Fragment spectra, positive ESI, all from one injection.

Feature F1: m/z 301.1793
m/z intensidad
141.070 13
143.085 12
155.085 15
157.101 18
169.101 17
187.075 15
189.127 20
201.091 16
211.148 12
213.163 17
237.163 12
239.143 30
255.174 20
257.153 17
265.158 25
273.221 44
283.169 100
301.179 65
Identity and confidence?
Composition C19H25O3+; not identified further. Estimated probability 1.00. Retention 7.0 min.
Peak formulas, by exact mass: 141.070: C11H9+ (loss of C8H16O3) | 143.085: C11H11+ (loss of C8H14O3) | 155.085: C12H11+ (loss of C7H14O3) | 157.101: C12H13+ (loss of C7H12O3) | 169.101: C13H13+ (loss of C6H12O3) | 187.075: C12H11O2+ (loss of C7H14O) | 189.127: C13H17O+ (loss of C6H8O2) | 201.091: C13H13O2+ (loss of C6H12O) | 211.148: C16H19+ (loss of C3H6O3) | 213.163: C16H21+ (loss of C3H4O3) | 237.163: C18H21+ (loss of CH2O2 + H2O) | 239.143: C17H19O+ (loss of C2H6O2) | 255.174: C18H23O+ (loss of CH2O2) | 257.153: C17H21O2+ (loss of C2H4O) | 265.158: C19H21O+ (loss of 2 H2O) | 283.169: C19H23O2+ (loss of H2O) | 301.179: C19H25O3+ (precursor)

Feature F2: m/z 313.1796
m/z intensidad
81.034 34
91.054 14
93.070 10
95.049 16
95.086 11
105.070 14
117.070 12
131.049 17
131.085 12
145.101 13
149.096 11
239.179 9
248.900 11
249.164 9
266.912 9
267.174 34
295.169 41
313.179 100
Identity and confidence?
Level 3: related to the [M+H-H2O]+ ion of 5-[2-(furan-3-yl)ethyl]-8a-(hydroxymethyl)-5,6-dimethyl-3,4,4a,6,7,8-hexahydronaphthalene-1-carboxylic acid, CC1CCC2(CO)C(C(=O)O)=CCCC2C1(C)CCc1ccoc1, with -H2 (-2.0157 Da). Ion formula C20H25O3+. The formula is firmer than the structure. Retention 6.9 min.
Peak formulas, by exact mass: 81.034: C5H5O+ | 91.054: C7H7+ | 93.070: C7H9+ | 95.049: C6H7O+ | 95.086: C7H11+ | 105.070: C8H9+ | 117.070: C9H9+ (loss of C11H16O3) | 131.085: C10H11+ (loss of C10H14O3) | 145.101: C11H13+ (loss of C9H12O3) | 149.096: C10H13O+ (loss of C10H12O2) | 239.179: C18H23+ (loss of C2H2O3) | 267.174: C19H23O+ (loss of CH2O2) | 295.169: C20H23O2+ (loss of H2O) | 313.179: C20H25O3+ (precursor)

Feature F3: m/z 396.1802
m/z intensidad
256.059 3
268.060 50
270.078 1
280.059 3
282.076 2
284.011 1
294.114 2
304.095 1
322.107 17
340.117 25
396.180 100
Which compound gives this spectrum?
Ion C23H26NO5+, likely [M+H]+ of C23H25NO5; structure open. Class: Quinolines and derivatives. Estimated probability 0.87. Retention 7.0 min.
Peak formulas, by exact mass: 256.059: C14H10NO4+ (loss of C9H16O) | 268.060: C15H10NO4+ (loss of C8H16O) | 280.059: C16H10NO4+ (loss of C7H16O) | 282.076: C16H12NO4+ (loss of C7H14O) | 322.107: C19H16NO4+ (loss of C4H10O) | 340.117: C19H18NO5+ (loss of C4H8) | 396.180: C23H26NO5+ (precursor)

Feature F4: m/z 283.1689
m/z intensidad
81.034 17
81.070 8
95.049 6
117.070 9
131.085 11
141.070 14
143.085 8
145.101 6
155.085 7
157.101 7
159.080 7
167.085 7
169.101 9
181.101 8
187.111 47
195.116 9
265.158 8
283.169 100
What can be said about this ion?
Composition C19H23O2+; not identified further. Estimated probability 0.99. Retention 6.9 min.
Peak formulas, by exact mass: 81.034: C5H5O+ | 81.070: C6H9+ | 95.049: C6H7O+ (loss of C13H16O) | 117.070: C9H9+ (loss of C10H14O2) | 131.085: C10H11+ (loss of C9H12O2) | 141.070: C11H9+ (loss of C8H14O2) | 143.085: C11H11+ (loss of C8H12O2) | 145.101: C11H13+ (loss of C8H10O2) | 155.085: C12H11+ (loss of C7H12O2) | 157.101: C12H13+ (loss of C7H10O2) | 159.080: C11H11O+ (loss of C8H12O) | 167.085: C13H11+ (loss of C6H12O2) | 169.101: C13H13+ (loss of C6H10O2) | 181.101: C14H13+ (loss of C5H10O2) | 187.111: C13H15O+ (loss of C6H8O) | 195.116: C15H15+ (loss of C4H8O2) | 265.158: C19H21O+ (loss of H2O) | 283.169: C19H23O2+ (precursor)

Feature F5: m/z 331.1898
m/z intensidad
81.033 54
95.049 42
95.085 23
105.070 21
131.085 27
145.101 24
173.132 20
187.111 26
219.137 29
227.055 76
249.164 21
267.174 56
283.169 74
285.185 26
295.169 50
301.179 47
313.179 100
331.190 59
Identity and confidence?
Composition C20H27O4+; not identified further. Estimated probability 1.00. Retention 7.0 min.
Ranked candidates for C20H26O4 [M+H]+: Dehydrohautriwaic acid, CC1CCC2(CO)C(C(=O)O)=CC=CC2C1(C)CCc1ccoc1, p=0.06 | CC1(CCc2ccoc2)C(CO)CCC23COC(=O)C2=CCCC31, p=0.05 | not listed, p=0.89
Peak formulas, by exact mass: 81.033: C5H5O+ | 95.049: C6H7O+ | 95.085: C7H11+ | 105.070: C8H9+ | 131.085: C10H11+ | 145.101: C11H13+ (loss of C9H14O4) | 173.132: C13H17+ (loss of C7H10O4) | 187.111: C13H15O+ (loss of C7H12O3) | 219.137: C14H19O2+ (loss of C6H8O2) | 249.164: C19H21+ (loss of CH6O4) | 267.174: C19H23O+ (loss of CH2O2 + H2O) | 283.169: C19H23O2+ (loss of CH4O2) | 285.185: C19H25O2+ (loss of CH2O2) | 295.169: C20H23O2+ (loss of 2 H2O) | 301.179: C19H25O3+ (loss of CH2O) | 313.179: C20H25O3+ (loss of H2O) | 331.190: C20H27O4+ (precursor)

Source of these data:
Acquired on: Q Exactive
Preparation in this study: NIH natural product mixture, reversed-phase LC-MS/MS on Q Exactive in data-dependent mode, positive mode, with post-column infusion of salt solution or water; triplicate injections.
Material: NIH natural product standard mixture
Treatment: post-column water (control)
Dataset: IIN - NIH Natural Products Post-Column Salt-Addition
